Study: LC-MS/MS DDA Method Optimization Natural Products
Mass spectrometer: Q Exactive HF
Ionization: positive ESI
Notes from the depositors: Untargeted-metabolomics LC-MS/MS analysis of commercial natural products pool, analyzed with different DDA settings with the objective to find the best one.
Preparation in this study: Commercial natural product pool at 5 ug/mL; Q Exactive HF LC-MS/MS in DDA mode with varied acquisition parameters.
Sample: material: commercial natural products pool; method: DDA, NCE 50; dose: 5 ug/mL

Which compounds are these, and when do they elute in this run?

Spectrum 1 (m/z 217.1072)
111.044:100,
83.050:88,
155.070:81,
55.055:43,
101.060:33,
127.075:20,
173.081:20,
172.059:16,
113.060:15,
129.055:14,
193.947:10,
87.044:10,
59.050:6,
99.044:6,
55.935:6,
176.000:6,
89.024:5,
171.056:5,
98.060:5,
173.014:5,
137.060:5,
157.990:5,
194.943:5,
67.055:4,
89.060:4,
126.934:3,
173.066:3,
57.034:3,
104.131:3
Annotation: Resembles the [M+H]+ spectrum of 3,4-dimethoxy-5-hydroxybenzaldehyde (COC(=CO)C(=CCC=O)OC, m/z 173.0808); the precursor differs by +C2H4O. That gives C10H16O5 ([M+H]+). The scaffold is a hypothesis. Retention 3.80 min.
Peak assignments: 55.055: C4H7+; 59.050: C3H7O+; 83.050: C5H7O+; 87.044: C4H7O2+; 89.024: C3H5O3+; 89.060: C4H9O2+; 99.044: C5H7O2+; 101.060: C5H9O2+; 111.044: C6H7O2+; 113.060: C6H9O2+; 127.075: C7H11O2+ loss of C3H6O3; 137.060: C8H9O2+ loss of C2H8O3; 155.070: C8H11O3+ loss of C2H6O2; 173.081: C8H13O4+ loss of C2H4O

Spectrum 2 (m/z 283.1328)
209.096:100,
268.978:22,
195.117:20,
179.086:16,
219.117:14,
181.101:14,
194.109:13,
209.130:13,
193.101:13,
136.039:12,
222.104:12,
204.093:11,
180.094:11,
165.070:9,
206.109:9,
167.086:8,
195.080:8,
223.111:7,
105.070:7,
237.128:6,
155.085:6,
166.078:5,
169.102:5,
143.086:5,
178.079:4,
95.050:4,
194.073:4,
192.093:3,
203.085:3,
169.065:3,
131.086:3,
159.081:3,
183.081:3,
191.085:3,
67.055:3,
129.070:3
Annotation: Composition C18H19O3+; not identified further. Retention 3.30 min.
Peak assignments: 105.070: C8H9+; 143.086: C11H11+; 155.085: C12H11+; 165.070: C13H9+; 167.086: C13H11+; 169.102: C13H13+; 179.086: C14H11+; 180.094: C14H12+•; 181.101: C14H13+; 193.101: C15H13+ loss of C3H6O3; 194.109: C15H14+•; 195.080: C14H11O+ loss of C4H8O2; 195.117: C15H15+ loss of C3H4O3; 204.093: C16H12+•; 209.096: C15H13O+ loss of C3H6O2; 219.117: C17H15+ loss of CH2O2 + H2O; 222.104: C16H14O+•; 223.111: C16H15O+ loss of C2H4O2; 237.128: C17H17O+ loss of CH2O2

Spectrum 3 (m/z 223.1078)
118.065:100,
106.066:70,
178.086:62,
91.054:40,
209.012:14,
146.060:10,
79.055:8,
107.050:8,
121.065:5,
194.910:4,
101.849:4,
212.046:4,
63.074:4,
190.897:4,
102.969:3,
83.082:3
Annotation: C11H15N2O3+; most likely C11H14N2O3 as [M+H]+. No structure assigned. Likely class: Carboxylic acids and derivatives. Retention 2.99 min.
Peak assignments: 79.055: C6H7+; 91.054: C7H7+; 106.066: C7H8N+; 107.050: C7H7O+; 118.065: C8H8N+; 121.065: C8H9O+; 146.060: C9H8NO+ loss of C2H7NO2; 178.086: C10H12NO2+ loss of CH3NO

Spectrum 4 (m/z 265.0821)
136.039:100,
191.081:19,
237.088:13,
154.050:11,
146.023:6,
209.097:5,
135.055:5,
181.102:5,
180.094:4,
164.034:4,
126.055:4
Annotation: Composition C12H13N2O5+; not identified further. Retention 3.23 min.
Candidates, with the chance of each: 7% CC1OC(=O)C1NC(=O)c1cccc(NC=O)c1O as [M+H]+ (in silico); 7% Streptomyceamide B, CC1OC(=O)c2cccc(NC=O)c2OC(=O)C1N as [M+H]+; 6% N-(3-formamido-2-hydroxybenzoyl)-l-threonine, CC(O)C(NC(=O)c1cccc(NC=O)c1O)C(=O)O as [M+H-H2O]+; 6% CC1OC(c2cccc(NC=O)c2O)=NC1C(=O)O as [M+H]+ (in silico); 74% none of these
Peak assignments: 135.055: C7H7N2O+; 136.039: C7H6NO2+; 154.050: C7H8NO3+; 164.034: C8H6NO3+; 191.081: C10H11N2O2+ loss of C2H2O3; 237.088: C11H13N2O4+ loss of CO

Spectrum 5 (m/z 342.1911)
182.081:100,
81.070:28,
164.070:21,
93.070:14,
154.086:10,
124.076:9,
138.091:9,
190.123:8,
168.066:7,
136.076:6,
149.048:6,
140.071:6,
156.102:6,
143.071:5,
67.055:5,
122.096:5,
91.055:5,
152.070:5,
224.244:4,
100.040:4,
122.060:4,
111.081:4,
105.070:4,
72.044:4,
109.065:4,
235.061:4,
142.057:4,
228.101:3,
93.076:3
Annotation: C17H28NO6+; most likely C17H27NO6 as [M+H]+. No structure assigned. Retention 3.01 min.
Peak assignments: 67.055: C5H7+; 81.070: C6H9+; 91.055: C7H7+; 93.070: C7H9+; 100.040: C4H6NO2+; 122.096: C8H12N+; 124.076: C7H10NO+; 136.076: C8H10NO+; 138.091: C8H12NO+; 140.071: C7H10NO2+; 143.071: C7H11O3+; 152.070: C8H10NO2+; 154.086: C8H12NO2+; 156.102: C8H14NO2+; 164.070: C9H10NO2+; 168.066: C8H10NO3+; 182.081: C9H12NO3+; 190.123: C12H16NO+

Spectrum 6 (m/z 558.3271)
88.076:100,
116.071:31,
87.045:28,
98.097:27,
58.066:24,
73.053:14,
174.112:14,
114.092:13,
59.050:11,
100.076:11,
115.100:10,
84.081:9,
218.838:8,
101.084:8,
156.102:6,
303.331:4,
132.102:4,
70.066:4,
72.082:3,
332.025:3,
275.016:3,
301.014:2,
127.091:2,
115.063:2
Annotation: C28H48NO10+; most likely C28H47NO10 as [M+H]+. No structure assigned. Retention 3.84 min.
Peak assignments: 58.066: C3H8N+; 59.050: C3H7O+; 84.081: C5H10N+; 87.045: C4H7O2+; 88.076: C4H10NO+; 98.097: C6H12N+; 100.076: C5H10NO+; 114.092: C6H12NO+; 116.071: C5H10NO2+; 156.102: C8H14NO2+; 174.112: C8H16NO3+

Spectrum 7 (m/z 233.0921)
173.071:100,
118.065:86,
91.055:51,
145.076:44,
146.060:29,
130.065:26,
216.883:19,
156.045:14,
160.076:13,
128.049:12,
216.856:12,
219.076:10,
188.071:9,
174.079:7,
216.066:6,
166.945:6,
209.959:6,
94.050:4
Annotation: Composition C12H13N2O3+; not identified further. Likely class: Carboxylic acids and derivatives. Retention 2.99 min.
Peak assignments: 91.055: C7H7+; 94.050: C2H8NO3+; 118.065: C8H8N+; 128.049: C9H6N+; 130.065: C9H8N+; 145.076: C9H9N2+ loss of C3H4O3; 146.060: C9H8NO+ loss of C3H5NO2; 156.045: C10H6NO+ loss of C2H7NO2; 160.076: C10H10NO+ loss of C2H3NO2; 173.071: C10H9N2O+ loss of C2H4O2; 188.071: C11H10NO2+ loss of CH3NO; 216.066: C12H10NO3+ loss of NH3; 219.076: C11H11N2O3+ loss of CH2

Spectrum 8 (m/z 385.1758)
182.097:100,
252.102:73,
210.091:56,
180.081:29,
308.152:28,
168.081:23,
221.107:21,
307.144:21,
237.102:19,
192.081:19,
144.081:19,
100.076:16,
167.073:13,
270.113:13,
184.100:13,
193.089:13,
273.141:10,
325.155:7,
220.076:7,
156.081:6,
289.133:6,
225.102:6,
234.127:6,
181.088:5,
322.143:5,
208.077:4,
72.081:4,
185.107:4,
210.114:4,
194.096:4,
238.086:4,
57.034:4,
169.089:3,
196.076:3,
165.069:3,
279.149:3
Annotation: Composition C21H25N2O5+; not identified further. Retention 3.05 min.
Peak assignments: 72.081: C4H10N+; 100.076: C5H10NO+; 144.081: C10H10N+; 156.081: C11H10N+; 167.073: C12H9N+•; 168.081: C12H10N+; 180.081: C13H10N+; 182.097: C13H12N+; 185.107: C12H13N2+; 192.081: C14H10N+; 193.089: C14H11N+•; 208.077: C14H10NO+; 210.091: C14H12NO+; 220.076: C15H10NO+; 221.107: C15H13N2+; 225.102: C14H13N2O+; 237.102: C15H13N2O+; 252.102: C16H14NO2+; 270.113: C16H16NO3+; 289.133: C19H17N2O+ loss of C2H8O4; 307.144: C19H19N2O2+ loss of C2H6O3; 308.152: C19H20N2O2+•; 325.155: C19H21N2O3+ loss of C2H4O2

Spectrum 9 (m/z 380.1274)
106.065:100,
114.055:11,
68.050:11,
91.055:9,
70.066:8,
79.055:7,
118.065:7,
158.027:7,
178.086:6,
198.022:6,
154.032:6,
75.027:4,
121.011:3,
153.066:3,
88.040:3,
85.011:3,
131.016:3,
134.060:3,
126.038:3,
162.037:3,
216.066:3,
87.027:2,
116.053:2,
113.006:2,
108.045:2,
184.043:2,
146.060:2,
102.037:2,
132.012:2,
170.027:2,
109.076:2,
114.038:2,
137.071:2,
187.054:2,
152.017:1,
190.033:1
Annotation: C17H22N3O5S+; most likely C17H21N3O5S as [M+H]+. No structure assigned. Retention 3.02 min.
Candidates for C17H21N3O5S [M+H]+, with the chance of each: 7% COC(=O)C(NC(=O)C(N)c1ccccc1)C1NC(C(=O)O)=C(C)CS1 (in silico); 6% COC1(NC(=O)C(N)c2ccccc2)C(=O)N2C(C(=O)O)C(C)(C)SC21; 87% none of these
Peak assignments: 68.050: C4H6N+; 70.066: C4H8N+; 79.055: C6H7+; 91.055: C7H7+; 106.065: C7H8N+; 114.055: C5H8NO2+; 118.065: C8H8N+; 154.032: C7H8NOS+; 158.027: C6H8NO2S+; 178.086: C10H12NO2+; 198.022: C8H8NO3S+

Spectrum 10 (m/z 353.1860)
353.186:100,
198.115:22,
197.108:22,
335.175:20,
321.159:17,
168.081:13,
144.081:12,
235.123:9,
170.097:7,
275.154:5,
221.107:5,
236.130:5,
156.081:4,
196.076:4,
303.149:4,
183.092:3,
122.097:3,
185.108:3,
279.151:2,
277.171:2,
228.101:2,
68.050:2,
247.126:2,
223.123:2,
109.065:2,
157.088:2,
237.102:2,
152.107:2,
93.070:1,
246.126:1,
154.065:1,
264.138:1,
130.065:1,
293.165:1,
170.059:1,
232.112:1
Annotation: C21H25N2O3+; most likely C21H24N2O3 as [M+H]+. No structure assigned. Retention 3.61 min.
Candidates for C21H24N2O3 [M+H]+, with the chance of each: 24% COC(=O)C1C(O)CCC2CN3CCc4c([nH]c5ccccc45)C3=CC21; 76% none of these
Peak assignments: 68.050: C4H6N+; 93.070: C7H9+; 109.065: C7H9O+; 122.097: C8H12N+; 130.065: C9H8N+; 144.081: C10H10N+; 152.107: C9H14NO+; 154.065: C11H8N+; 156.081: C11H10N+; 168.081: C12H10N+; 170.097: C12H12N+; 183.092: C12H11N2+; 185.108: C12H13N2+; 196.076: C13H10NO+; 197.108: C13H13N2+; 198.115: C13H14N2+•; 221.107: C15H13N2+; 223.123: C15H15N2+; 232.112: C17H14N+; 235.123: C16H15N2+; 237.102: C15H13N2O+; 264.138: C18H18NO+ loss of C3H7NO2; 275.154: C19H19N2+ loss of C2H6O3; 277.171: C19H21N2+ loss of C2H4O3; 279.151: C18H19N2O+ loss of C3H6O2; 293.165: C19H21N2O+ loss of C2H4O2; 303.149: C20H19N2O+ loss of CH6O2; 321.159: C20H21N2O2+ loss of CH4O; 335.175: C21H23N2O2+ loss of H2O; 353.186: C21H25N2O3+ precursor

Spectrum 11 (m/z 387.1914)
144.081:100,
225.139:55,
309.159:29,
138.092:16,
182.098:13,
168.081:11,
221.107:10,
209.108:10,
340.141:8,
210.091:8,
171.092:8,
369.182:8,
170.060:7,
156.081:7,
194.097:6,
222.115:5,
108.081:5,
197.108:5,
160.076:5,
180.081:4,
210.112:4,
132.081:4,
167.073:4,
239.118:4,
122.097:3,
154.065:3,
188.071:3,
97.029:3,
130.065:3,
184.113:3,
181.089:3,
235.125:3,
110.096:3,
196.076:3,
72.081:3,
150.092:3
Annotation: C21H27N2O5+; most likely C21H26N2O5 as [M+H]+. No structure assigned. Retention 3.58 min.
Candidates for C21H26N2O5 [M+H]+, with the chance of each: 12% COC(=O)C1(O)C(O)C23CCC14Nc1ccccc1C41CCN(CCC2O)C31 (in silico); 3% CCC12C3OC3CN3CCC4(c5ccccc5NC4C(O)(C(=O)OC)C1O)C32 (in silico); 85% none of these
Peak assignments: 108.081: C7H10N+; 138.092: C8H12NO+; 144.081: C10H10N+; 156.081: C11H10N+; 160.076: C10H10NO+; 168.081: C12H10N+; 170.060: C11H8NO+; 171.092: C11H11N2+; 180.081: C13H10N+; 182.098: C13H12N+; 194.097: C14H12N+; 197.108: C13H13N2+; 209.108: C14H13N2+; 210.091: C14H12NO+; 225.139: C15H17N2+; 369.182: C21H25N2O4+ loss of H2O

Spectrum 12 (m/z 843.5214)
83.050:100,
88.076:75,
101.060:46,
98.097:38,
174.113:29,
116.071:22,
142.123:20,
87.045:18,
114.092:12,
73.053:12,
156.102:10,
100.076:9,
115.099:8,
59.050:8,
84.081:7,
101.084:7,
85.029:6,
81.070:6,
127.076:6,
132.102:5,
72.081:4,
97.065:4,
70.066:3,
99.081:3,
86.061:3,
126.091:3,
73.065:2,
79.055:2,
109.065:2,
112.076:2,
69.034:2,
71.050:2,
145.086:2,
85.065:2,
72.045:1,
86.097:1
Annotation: [M+H]+ of Spiramycin (C43H74N2O14); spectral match. C1(O)C(OC2C(CC=O)CC(C)C(OC3CCC(N(C)C)C(C)O3)C=CC=CCC(C)OC(=O)CC(O)C2OC)OC(C)C(OC2CC(C)(O)C(O)C(C)O2)C1N(C)C. Retention 3.83 min.
Peak assignments: 59.050: C3H7O+; 69.034: C4H5O+; 70.066: C4H8N+; 71.050: C4H7O+; 72.045: C3H6NO+; 72.081: C4H10N+; 73.065: C4H9O+; 79.055: C6H7+; 81.070: C6H9+; 83.050: C5H7O+; 84.081: C5H10N+; 85.029: C4H5O2+; 85.065: C5H9O+; 86.061: C4H8NO+; 87.045: C4H7O2+; 88.076: C4H10NO+; 97.065: C6H9O+; 98.097: C6H12N+; 99.081: C6H11O+; 100.076: C5H10NO+; 101.060: C5H9O2+; 109.065: C7H9O+; 112.076: C6H10NO+; 114.092: C6H12NO+; 116.071: C5H10NO2+; 126.091: C7H12NO+; 127.076: C7H11O2+; 132.102: C6H14NO2+; 142.123: C8H16NO+ (piece *C1CCC(N(C)C)C(C)O1); 145.086: C7H13O3+ (piece *C1CC(C)(O)C(O)C(C)O1); 156.102: C8H14NO2+; 174.113: C8H16NO3+

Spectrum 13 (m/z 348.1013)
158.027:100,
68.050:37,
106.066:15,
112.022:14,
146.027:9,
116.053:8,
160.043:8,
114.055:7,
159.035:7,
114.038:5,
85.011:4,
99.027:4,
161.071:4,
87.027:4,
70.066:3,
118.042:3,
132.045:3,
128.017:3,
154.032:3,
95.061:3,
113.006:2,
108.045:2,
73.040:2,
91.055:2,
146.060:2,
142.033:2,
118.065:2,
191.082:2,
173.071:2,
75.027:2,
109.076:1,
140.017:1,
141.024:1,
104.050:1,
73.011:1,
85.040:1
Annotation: C16H18N3O4S+; most likely C16H17N3O4S as [M+H]+. No structure assigned. Retention 3.45 min.
Peak assignments: 68.050: C4H6N+; 85.011: C4H5S+; 99.027: C5H7S+; 106.066: C7H8N+; 112.022: C5H6NS+; 114.038: C5H8NS+; 114.055: C5H8NO2+; 116.053: C5H10NS+; 146.027: C5H8NO2S+; 158.027: C6H8NO2S+; 160.043: C6H10NO2S+; 161.071: C9H9N2O+

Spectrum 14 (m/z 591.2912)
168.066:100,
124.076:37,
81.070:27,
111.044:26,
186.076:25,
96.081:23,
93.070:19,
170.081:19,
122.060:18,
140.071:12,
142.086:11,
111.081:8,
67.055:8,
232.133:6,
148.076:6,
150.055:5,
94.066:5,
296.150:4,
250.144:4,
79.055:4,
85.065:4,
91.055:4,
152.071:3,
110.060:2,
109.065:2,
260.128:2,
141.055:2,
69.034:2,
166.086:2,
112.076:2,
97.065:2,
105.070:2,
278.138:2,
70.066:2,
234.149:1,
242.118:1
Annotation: Composition C30H43N2O10+; not identified further. Retention 3.29 min.
Candidates for C15H21NO5 [2M+H]+, with the chance of each: 30% CC12OC(=O)C1(C(O)C1C=CCCC1)NC(=O)C2CCO; 19% CC12OCCC1C(=O)NC2(C(=O)O)C(O)C1C=CCCC1; 51% none of these
Peak assignments: 67.055: C5H7+; 81.070: C6H9+; 93.070: C7H9+; 94.066: C6H8N+; 96.081: C6H10N+; 111.044: C6H7O2+; 111.081: C7H11O+; 122.060: C7H8NO+; 124.076: C7H10NO+; 140.071: C7H10NO2+; 142.086: C7H12NO2+; 148.076: C9H10NO+; 150.055: C8H8NO2+; 168.066: C8H10NO3+; 170.081: C8H12NO3+; 186.076: C8H12NO4+; 232.133: C14H18NO2+; 250.144: C14H20NO3+; 296.150: C15H22NO5+

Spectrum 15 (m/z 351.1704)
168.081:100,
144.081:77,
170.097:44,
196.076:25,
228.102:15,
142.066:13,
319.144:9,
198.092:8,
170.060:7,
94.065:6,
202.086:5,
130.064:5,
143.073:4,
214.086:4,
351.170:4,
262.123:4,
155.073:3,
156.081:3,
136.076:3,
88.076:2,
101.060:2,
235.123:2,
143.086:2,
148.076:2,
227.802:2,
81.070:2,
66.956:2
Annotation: C21H23N2O3+; most likely C21H22N2O3 as [M+H]+. No structure assigned. Retention 3.79 min.
Candidates for C21H22N2O3 [M+H]+, with the chance of each: 16% CCC12C=CC(=O)N3CCC4(C(=C(C(=O)OC)C1)Nc1ccccc14)C32; 5% COC(=O)C1=C2Nc3ccccc3C23CCN2CC(=O)C=C(C)C(C1)C23; 79% none of these
Peak assignments: 94.065: C6H8N+; 142.066: C10H8N+; 144.081: C10H10N+; 168.081: C12H10N+; 170.060: C11H8NO+; 170.097: C12H12N+; 196.076: C13H10NO+; 198.092: C13H12NO+; 202.086: C12H12NO2+; 228.102: C14H14NO2+; 351.170: C21H23N2O3+ precursor

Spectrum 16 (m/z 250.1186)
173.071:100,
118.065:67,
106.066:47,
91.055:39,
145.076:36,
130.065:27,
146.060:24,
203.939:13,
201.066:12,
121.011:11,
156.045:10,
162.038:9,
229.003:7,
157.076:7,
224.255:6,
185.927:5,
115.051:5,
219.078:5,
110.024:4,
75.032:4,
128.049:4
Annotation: Composition C12H16N3O3+; not identified further. Retention 2.98 min.
Peak assignments: 91.055: C7H7+; 106.066: C7H8N+; 110.024: C5H4NO2+; 115.051: C4H7N2O2+; 118.065: C8H8N+; 130.065: C9H8N+; 145.076: C9H9N2+; 146.060: C9H8NO+; 156.045: C10H6NO+ loss of C2H10N2O2; 157.076: C10H9N2+ loss of C2H7NO3; 173.071: C10H9N2O+ loss of C2H7NO2; 201.066: C11H9N2O2+ loss of CH7NO

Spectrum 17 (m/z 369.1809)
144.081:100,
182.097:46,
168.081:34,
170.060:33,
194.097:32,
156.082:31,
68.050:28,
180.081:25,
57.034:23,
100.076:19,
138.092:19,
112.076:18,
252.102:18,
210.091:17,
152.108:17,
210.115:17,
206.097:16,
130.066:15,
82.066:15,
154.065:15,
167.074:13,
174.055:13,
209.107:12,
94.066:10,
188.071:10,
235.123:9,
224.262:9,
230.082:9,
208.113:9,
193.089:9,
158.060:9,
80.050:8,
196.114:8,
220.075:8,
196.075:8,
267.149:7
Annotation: C21H25N2O4+; most likely C21H24N2O4 as [M+H]+. No structure assigned. Retention 3.50 min.
Peak assignments: 57.034: C3H5O+; 68.050: C4H6N+; 80.050: C5H6N+; 82.066: C5H8N+; 94.066: C6H8N+; 100.076: C5H10NO+; 112.076: C6H10NO+; 130.066: C9H8N+; 138.092: C8H12NO+; 144.081: C10H10N+; 152.108: C9H14NO+; 154.065: C11H8N+; 156.082: C11H10N+; 158.060: C10H8NO+; 167.074: C12H9N+•; 168.081: C12H10N+; 170.060: C11H8NO+; 174.055: C10H8NO2+; 180.081: C13H10N+; 182.097: C13H12N+; 188.071: C11H10NO2+; 194.097: C14H12N+; 196.075: C13H10NO+; 206.097: C15H12N+; 208.113: C15H14N+; 209.107: C14H13N2+; 210.091: C14H12NO+; 210.115: C14H14N2+•; 220.075: C15H10NO+; 230.082: C13H12NO3+; 235.123: C16H15N2+; 252.102: C16H14NO2+; 267.149: C17H19N2O+

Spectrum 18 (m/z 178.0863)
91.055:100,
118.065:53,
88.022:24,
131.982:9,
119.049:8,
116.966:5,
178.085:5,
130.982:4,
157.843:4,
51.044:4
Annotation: Composition C10H12NO2+; not identified further. Retention 3.00 min.
Peak assignments: 91.055: C7H7+ loss of C3H5NO2; 118.065: C8H8N+ loss of C2H4O2; 119.049: C8H7O+ loss of C2H5NO; 178.085: C10H12NO2+ precursor
